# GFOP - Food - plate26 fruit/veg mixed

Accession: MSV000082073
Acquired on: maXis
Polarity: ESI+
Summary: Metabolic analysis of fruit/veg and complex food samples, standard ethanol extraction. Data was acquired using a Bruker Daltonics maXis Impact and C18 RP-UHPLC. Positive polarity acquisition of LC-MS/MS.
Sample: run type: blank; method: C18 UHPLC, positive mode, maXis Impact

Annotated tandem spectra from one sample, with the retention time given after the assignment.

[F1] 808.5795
strong (>30%): 184.0721 808.5823 [C44H84NNaO8P+ (precursor)]
medium (5-30%): 146.9821 [C2H5NaO4P+] 749.5125 [C41H75NaO8P+ (loss of C3H9N)] 625.5168 750.5146 603.5332 626.5259 185.0770 604.5366
What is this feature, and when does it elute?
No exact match. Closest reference: PC 36:1 ([M+Na]+ 810.5983), shifted by -2.0157 (-H2). Likely C44H84NO8P, observed as [M+Na]+. Suggests two fewer hydrogens (one more ring or double bond). The scaffold is a hypothesis. Retention time: 9.3 min.

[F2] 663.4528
strong (>30%): 495.2669 [C30H40O4P+ (loss of C12H24)] 551.3287 [C34H48O4P+ (loss of C8H16)] 607.3907 [C38H56O4P+ (loss of C4H8)] 496.2695 439.2043 [C26H32O4P+]
medium (5-30%): 552.3313 608.3927 663.4518 [C42H64O4P+ (precursor)] 383.1399 [C22H24O4P+] 497.2767 [C30H42O4P+ (loss of C12H22)] 311.2932 440.2046
weak (<5%): 609.4032 [C38H58O4P+ (loss of C4H6)] 553.3313 136.0602 307.1063
What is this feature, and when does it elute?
[M+H]+ of Tris(2,4-di-tert-butylphenyl)phosphate (C42H63O4P); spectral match. CC(C)(C)c1ccc(OP(=O)(Oc2ccc(C(C)(C)C)cc2C(C)(C)C)Oc2ccc(C(C)(C)C)cc2C(C)(C)C)c(C(C)(C)C)c1. Class: Organic phosphoric acids and derivatives. Retention time: 11.8 min.

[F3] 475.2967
strong (>30%): 307.1083 [C16H20O4P+ (loss of C12H24)] 251.0466 363.1711 [C20H28O4P+ (loss of C8H16)]
medium (5-30%): 364.1753 308.1091 252.0455 269.0558
weak (<5%): 419.2303 [C24H36O4P+ (loss of C4H8)]
Identity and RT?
C28H44O4P+; most likely C28H43O4P as [M+H]+. No structure assigned. Likely class: Organic phosphoric acids and derivatives. Estimated probability 0.90. Retention time: 8.2 min.
Chance of each structure for C28H43O4P [M+H]+: bis(2,4-ditert-butylphenyl) hydrogen phosphate, CC(C)(C)c1ccc(OP(=O)(O)Oc2ccc(C(C)(C)C)cc2C(C)(C)C)c(C(C)(C)C)c1 (30%); bis(2,6-ditert-butylphenyl) hydrogen phosphate, CC(C)(C)c1cccc(C(C)(C)C)c1OP(=O)(O)Oc1c(C(C)(C)C)cccc1C(C)(C)C (7%); CC(C)(C)CC(C)(C)c1ccc(OP(=O)(O)Oc2ccc(C(C)(C)CC(C)(C)C)cc2)cc1 (4%); bis(3,5-ditert-butylphenyl) hydrogen phosphate, CC(C)(C)c1cc(OP(=O)(O)Oc2cc(C(C)(C)C)cc(C(C)(C)C)c2)cc(C(C)(C)C)c1 (3%); not listed (56%)

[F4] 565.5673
strong (>30%): 310.3102 [C20H40NO+] 282.2792 [C18H36NO+]
medium (5-30%): 327.3386 [C20H43N2O+] 299.3038 [C18H39N2O+] 311.3130 283.2823 309.3264 [C20H41N2+] 281.2933 [C18H37N2+] 565.5662 [C36H73N2O2+ (precursor)]
Identity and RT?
C36H73N2O2+; most likely C36H72N2O2 as [M+H]+. No structure assigned. Likely class: Fatty Acyls. Estimated probability 0.99. Retention time: 9.2 min.
Chance of each structure for C36H72N2O2 [M+H]+: N-[2-(hexadecanoylamino)ethyl]octadecanamide, CCCCCCCCCCCCCCCCCC(=O)NCCNC(=O)CCCCCCCCCCCCCCC (52%); not listed (48%)

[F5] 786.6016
strong (>30%): 184.0722 [C5H15NO4P+]
medium (5-30%): 185.0748 786.6080 [C44H85NO8P+ (precursor)]
weak (<5%): 124.9973 600.5048
Annotation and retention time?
The ion is C44H85NO8P+. Likely class: Glycerophospholipids. Estimated probability 0.99. Retention time: 7.9 min.

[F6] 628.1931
strong (>30%): 355.0680 223.0618 285.0084 [C7H9O12+] 299.0605 [C9H15O11+] 356.0702
medium (5-30%): 225.0431 359.0276 371.0986 [C16H19O10+] 281.0509 [C9H13O10+] 357.0650 [C11H17O13+] 224.0596 360.0264 300.0590 266.9966 [C7H7O11+] 341.0154 429.0891 286.0096 372.1015 149.0456 [C5H9O5+] 91.0572 282.0510 297.0809 [C10H17O10+]
Identity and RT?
The ion is best explained as C27H34NO16+. Retention time: 9.5 min.

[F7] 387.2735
strong (>30%): 205.1298 [C10H18N2NaO+ (loss of C10H18N2O)]
medium (5-30%): 178.1203 [C9H17NNaO+] 206.1331
weak (<5%): 179.1229
Annotation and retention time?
The ion is C20H36N4NaO2+. Estimated probability 0.98. Retention time: 4.1 min.
